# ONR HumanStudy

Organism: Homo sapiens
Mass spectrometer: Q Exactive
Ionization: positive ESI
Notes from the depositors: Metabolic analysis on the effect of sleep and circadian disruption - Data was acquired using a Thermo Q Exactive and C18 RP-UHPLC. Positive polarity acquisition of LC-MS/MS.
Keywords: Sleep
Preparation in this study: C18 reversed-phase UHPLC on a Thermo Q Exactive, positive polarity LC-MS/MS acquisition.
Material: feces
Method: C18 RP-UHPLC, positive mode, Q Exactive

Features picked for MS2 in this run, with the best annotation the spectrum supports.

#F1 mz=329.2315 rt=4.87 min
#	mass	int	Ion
1	67.054	716	C5H7+
2	69.070	475	C5H9+
3	81.070	903	C6H9+
4	83.086	494	C6H11+
5	93.070	534	C7H9+
6	95.085	751	C7H11+
7	97.101	444	C7H13+
8	107.085	434	C8H11+
9	109.101	999	C8H13+
10	121.101	536
11	123.117	293	C9H15+
12	125.096	415
13	135.117	399	C10H15+
14	153.091	571	C9H13O2+
15	155.106	340	C9H15O2+
16	173.117	797
17	277.215	432
18	279.195	574
Assignment: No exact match. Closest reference: FA 18:2;O ([M+H]+ 297.2424), shifted by +31.9898 (+O2). That gives C18H32O5 ([M+H]+). The link is tentative.

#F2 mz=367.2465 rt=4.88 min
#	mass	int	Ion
1	67.055	29	C5H7+
2	71.086	39	C5H11+
3	81.070	54	C6H9+
4	93.070	42	C7H9+
5	95.085	58	C7H11+
6	97.101	29	C7H13+
7	99.080	32	C6H11O+
8	107.086	48	C8H11+
9	109.101	35	C8H13+
10	119.086	30	C9H11+
11	121.101	29
12	123.080	34
13	125.096	46
14	133.101	29	C10H13+
15	135.081	24	C9H11O+
16	151.112	35	C10H15O+
17	275.199	30	C18H27O2+
18	367.245	999	C21H35O5+ precursor
Assignment: The ion is C21H35O5+.

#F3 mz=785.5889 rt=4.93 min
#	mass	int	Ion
1	81.070	45	C6H9+
2	95.085	38
3	121.101	39
4	135.117	58	C10H15+
5	149.132	43	C11H17+
6	161.132	39
7	175.148	42	C13H19+
8	195.138	44	C12H19O2+
9	215.179	71	C16H23+
10	221.153	46	C14H21O2+
11	229.195	38
12	243.210	39
13	247.169	40
14	321.257	51	C24H33+
15	339.268	127	C24H35O+
16	340.272	43
17	357.278	999	C24H37O2+
18	358.282	288
Assignment: The ion is C48H81O8+.
Candidates for C24H40O4 [2M+H]+, with the chance of each: Hyodeoxycholic acid, CC(CCC(=O)O)C1CCC2C3CC(O)C4CC(O)CCC4(C)C3CCC12C: 0.30; ChenoDeoxyCholic acid, CC(CCC(=O)O)C1CCC2C3C(O)CC4CC(O)CCC4(C)C3CCC12C: 0.12; CC(CCC(=O)O)C1CCC2C3CCC4CC(O)CCC4(C)C3C(O)CC12C: 0.04; other: 0.54

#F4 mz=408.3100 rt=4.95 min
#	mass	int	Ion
1	81.070	113	C6H9+
2	84.081	99
3	93.070	95	C7H9+
4	95.085	125	C7H11+
5	107.085	125	C8H11+
6	109.101	126	C8H13+
7	121.101	96
8	125.096	103
9	133.101	100	C10H13+
10	238.252	131	C16H32N+
11	319.241	99	C24H31+
12	337.252	455	C24H33O+
13	338.255	120
14	355.263	999	C24H35O2+
15	356.266	321
16	357.278	286
17	373.274	375	C24H37O3+
18	374.277	109
Assignment: The ion is C24H42NO4+.

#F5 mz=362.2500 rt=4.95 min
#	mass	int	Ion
1	55.055	54	C4H7+
2	67.054	45	C5H7+
3	81.070	34
4	83.086	96	C6H11+
5	97.101	357	C7H13+
6	107.085	135	C8H11+
7	125.096	655
8	126.099	65
9	135.080	136	C9H11O+
10	143.107	45	C8H15O2+
11	153.091	148	C9H13O2+
12	157.122	91	C9H17O2+
13	171.101	60	C9H15O3+
14	185.117	56	C10H17O3+
15	189.112	205	C9H17O4+
16	203.128	999	C10H19O4+
17	204.131	125
18	345.227	65	C18H33O6+
Assignment: C18H36NO6+; most likely C18H32O6 as [M+NH4]+. No structure assigned.

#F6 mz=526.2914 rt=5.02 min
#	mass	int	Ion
1	62.060	978	C2H8NO+
2	67.055	592	C5H7+
3	79.054	484	C6H7+
4	81.070	882	C6H9+
5	91.054	503	C7H7+
6	93.070	940	C7H9+
7	95.085	809	C7H11+
8	99.044	556	C5H7O2+
9	105.070	594	C8H9+
10	107.086	768	C8H11+
11	109.101	699	C8H13+
12	119.086	556	C9H11+
13	121.101	601
14	125.096	713
15	127.112	440	C8H15O+
16	131.086	445	C10H11+
17	133.101	464	C10H13+
18	385.273	999	C25H37O3+
Assignment: LPE 22:6, C27H44NO7P, [M+H]+; lysophosphatidylethanolamine by its class-specific fragments.

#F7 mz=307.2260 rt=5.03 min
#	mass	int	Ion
1	67.054	588	C5H7+
2	71.086	620	C5H11+
3	79.054	448	C6H7+
4	81.070	839	C6H9+
5	93.070	539	C7H9+
6	95.085	851	C7H11+
7	99.080	633	C6H11O+
8	105.071	487	C8H9+
9	107.085	697	C8H11+
10	109.101	518	C8H13+
11	123.080	999
12	125.096	484
13	133.101	451	C10H13+
14	149.096	496
15	151.075	464	C9H11O2+
16	151.114	714
17	275.199	559
18	307.230	518
Assignment: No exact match. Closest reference: FA 20:4 ([M+H]+ 305.2475), shifted by +1.9793 (+O -CH2). Likely C19H30O3, observed as [M+H]+. Treat the relationship as a lead only.

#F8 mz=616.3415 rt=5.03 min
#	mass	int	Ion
1	57.070	82	C4H9+
2	71.086	107	C5H11+
3	81.070	89	C6H9+
4	86.060	216	C4H8NO+
5	89.060	89	C4H9O2+
6	95.085	111	C7H11+
7	97.028	88	C5H5O2+
8	97.101	67	C7H13+
9	109.101	68	C8H13+
10	110.061	83	C6H8NO+
11	122.060	107	C7H8NO+
12	125.096	93
13	140.071	132	C7H10NO2+
14	152.070	145	C8H10NO2+
15	170.081	93	C8H12NO3+
16	188.092	124	C8H14NO4+
17	313.273	999	C19H37O3+
18	314.276	240
Assignment: C27H55NO12P+; most likely C27H54NO12P as [M+H]+. No structure assigned.

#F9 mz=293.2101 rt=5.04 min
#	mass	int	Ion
1	67.054	203	C5H7+
2	71.086	235	C5H11+
3	81.070	309	C6H9+
4	93.070	179	C7H9+
5	95.049	301	C6H7O+
6	95.085	316	C7H11+
7	99.080	179	C6H11O+
8	107.085	160	C8H11+
9	109.101	177	C8H13+
10	121.101	141
11	149.096	130
12	151.112	999	C10H15O+
13	152.115	129
14	163.112	159	C11H15O+
15	177.127	133	C12H17O+
16	275.199	174	C18H27O2+
17	277.215	126
18	293.210	997	C18H29O3+ precursor
Assignment: The ion is C18H29O3+.

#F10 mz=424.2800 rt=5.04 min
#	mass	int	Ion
1	57.070	36
2	62.060	43
3	69.070	44	C5H9+
4	81.070	37	C6H9+
5	83.085	54	C6H11+
6	84.081	101	C5H10N+
7	85.028	115
8	95.085	38	C7H11+
9	97.101	38	C7H13+
10	155.010	90	C3H8O5P+
11	252.268	999	C17H34N+
12	253.271	216
13	270.278	454	C17H36NO+
14	271.282	115
15	350.245	60	C17H37NO4P+
16	406.272	196	C20H41NO5P+
17	407.276	59
18	424.281	236	C20H43NO6P+ precursor
Assignment: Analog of LPE O-16:1; mass difference -14.0157, -CH2. That gives C20H42NO6P ([M+H]+). Likely change: one CH2 fewer (demethylated form or lower homolog). The scaffold is a hypothesis.

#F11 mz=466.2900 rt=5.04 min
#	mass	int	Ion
1	62.060	331	C2H8NO+
2	69.070	123	C5H9+
3	81.070	147	C6H9+
4	83.085	104	C6H11+
5	86.096	197	C5H12N+
6	93.070	90	C7H9+
7	95.085	162	C7H11+
8	97.101	106	C7H13+
9	104.107	922	C5H14NO+
10	107.085	94	C8H11+
11	109.101	104	C8H13+
12	121.101	97
13	125.000	105	C2H6O4P+
14	155.010	92	C3H8O5P+
15	184.073	211	C5H15NO4P+
16	294.278	84	C19H36NO+
17	325.273	999	C20H37O3+
18	326.276	293
Assignment: The ion is C22H45NO7P+.

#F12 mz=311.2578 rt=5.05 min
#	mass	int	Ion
1	57.070	771	C4H9+
2	67.054	573	C5H7+
3	69.070	428	C5H9+
4	71.086	877	C5H11+
5	81.070	918	C6H9+
6	83.086	487	C6H11+
7	85.101	362	C6H13+
8	93.070	343	C7H9+
9	95.085	999	C7H11+
10	97.101	429	C7H13+
11	99.080	603	C6H11O+
12	107.085	407	C8H11+
13	109.101	688	C8H13+
14	121.101	357
15	125.096	515
16	135.117	350	C10H15+
17	279.235	371
18	293.210	676
Assignment: The ion is C19H35O3+.

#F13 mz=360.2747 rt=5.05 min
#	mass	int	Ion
1	67.054	215	C5H7+
2	81.070	274	C6H9+
3	83.086	233	C6H11+
4	95.085	364	C7H11+
5	97.101	273	C7H13+
6	99.080	237	C6H11O+
7	107.085	239	C8H11+
8	109.101	326	C8H13+
9	121.101	215
10	125.096	395
11	163.112	253	C11H15O+
12	275.200	315	C18H27O2+
13	279.231	496	C18H31O2+
14	293.210	999	C18H29O3+
15	294.213	259
16	307.226	261	C19H31O3+
17	325.236	790	C19H33O4+
18	326.240	216
Assignment: C19H38NO5+; most likely C19H34O5 as [M+NH4]+. No structure assigned.

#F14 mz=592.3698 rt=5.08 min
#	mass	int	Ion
1	81.070	236	C6H9+
2	83.085	486	C6H11+
3	95.085	228	C7H11+
4	97.101	497	C7H13+
5	107.085	275	C8H11+
6	109.101	207	C8H13+
7	111.080	330	C7H11O+
8	125.096	931
9	175.097	259	C8H15O4+
10	189.112	593	C9H17O4+
11	203.127	387	C10H19O4+
12	213.112	637	C11H17O4+
13	227.127	999	C12H19O4+
14	231.126	211
15	245.137	292	C12H21O5+
16	301.153	303
17	313.272	303	C19H37O3+
18	557.332	298	C29H49O10+
Assignment: The ion is C29H54NO11+.

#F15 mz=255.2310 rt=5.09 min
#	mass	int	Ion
1	55.055	381	C4H7+
2	57.070	999	C4H9+
3	69.070	912	C5H9+
4	71.086	764	C5H11+
5	81.070	743	C6H9+
6	83.086	860	C6H11+
7	85.101	409	C6H13+
8	93.070	439	C7H9+
9	95.085	714	C7H11+
10	97.065	383	C6H9O+
11	97.101	699	C7H13+
12	107.085	540	C8H11+
13	109.101	449	C8H13+
14	121.101	679
15	135.117	695	C10H15+
16	149.132	579
17	163.150	325
18	219.210	656	C16H27+
Assignment: The ion is C16H31O2+. Class: Fatty Acyls.

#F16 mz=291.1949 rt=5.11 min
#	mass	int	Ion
1	67.054	346	C5H7+
2	71.086	242	C5H11+
3	79.054	302	C6H7+
4	81.070	277	C6H9+
5	93.070	344	C7H9+
6	95.085	247	C7H11+
7	99.080	238	C6H11O+
8	107.085	440	C8H11+
9	109.101	287	C8H13+
10	125.096	224
11	147.117	193	C11H15+
12	151.112	314	C10H15O+
13	165.091	999	C10H13O2+
14	171.104	225
15	193.122	663	C12H17O2+
16	245.189	218
17	275.200	271
18	291.195	642	C18H27O3+ precursor
Assignment: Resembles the [M+H-H2O]+ spectrum of FA 18:3;O (m/z 277.2162); the precursor differs by +O -H2. That gives C18H27O3+. The formula is firmer than the structure.

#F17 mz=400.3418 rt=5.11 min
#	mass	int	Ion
1	57.070	23
2	60.081	122	C3H10N+
3	69.070	14
4	71.086	25
5	81.070	23
6	83.086	20
7	85.028	999	C4H5O2+
8	86.032	48
9	95.085	31
10	97.101	16
11	107.086	15
12	109.101	23
13	144.102	30
14	239.237	18
15	283.262	274	C18H35O2+
16	303.195	17
17	341.268	53	C20H37O4+
18	400.342	359	C23H46NO4+ precursor
Assignment: The ion is C23H46NO4+. Class: Fatty Acyls.

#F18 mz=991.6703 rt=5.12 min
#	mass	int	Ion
1	60.081	44	C3H10N+
2	86.096	154	C5H12N+
3	104.107	953	C5H14NO+
4	105.110	47
5	125.000	44	C2H6O4P+
6	184.073	999	C5H15NO4P+
7	185.077	49
8	258.109	11
9	313.272	18
10	478.329	65
11	479.333	19
12	496.339	331
13	497.343	92
Assignment: The ion is C48H101N2O14P2+.

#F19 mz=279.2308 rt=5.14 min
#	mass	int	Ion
1	67.054	705	C5H7+
2	69.070	96	C5H9+
3	81.070	989	C6H9+
4	82.073	72
5	83.086	66	C6H11+
6	93.070	99	C7H9+
7	95.085	999	C7H11+
8	96.089	88
9	107.085	90	C8H11+
10	109.101	365	C8H13+
11	121.101	89
12	123.117	211	C9H15+
13	135.117	91	C10H15+
14	137.133	150	C10H17+
15	149.132	72	C11H17+
16	173.132	93
17	223.075	81
18	279.231	196	C18H31O2+ precursor
Assignment: The ion is C18H31O2+. Class: Fatty Acyls.

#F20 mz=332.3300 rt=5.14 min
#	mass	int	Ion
1	57.070	8
2	58.066	234	C3H8N+
3	59.069	8
4	67.054	8
5	69.070	12
6	81.070	16
7	91.054	589	C7H7+
8	92.057	49
9	95.086	17
10	97.101	16
11	107.085	9
12	109.101	12
13	119.086	51	C9H11+
14	125.096	10
15	155.106	14
16	240.268	292	C16H34N+
17	241.271	57
18	332.330	999	C23H42N+ precursor
Assignment: [M]+ of C23H42N: Benzyl-dimethyl-tetradecylammonium, CCCCCCCCCCCCCC[N+](C)(C)Cc1ccccc1, or an isomer much like it.
Candidates for C23H42N [M]+, with the chance of each: Benzyl-dimethyl-tetradecylammonium, CCCCCCCCCCCCCC[N+](C)(C)Cc1ccccc1: 0.95; other: 0.05
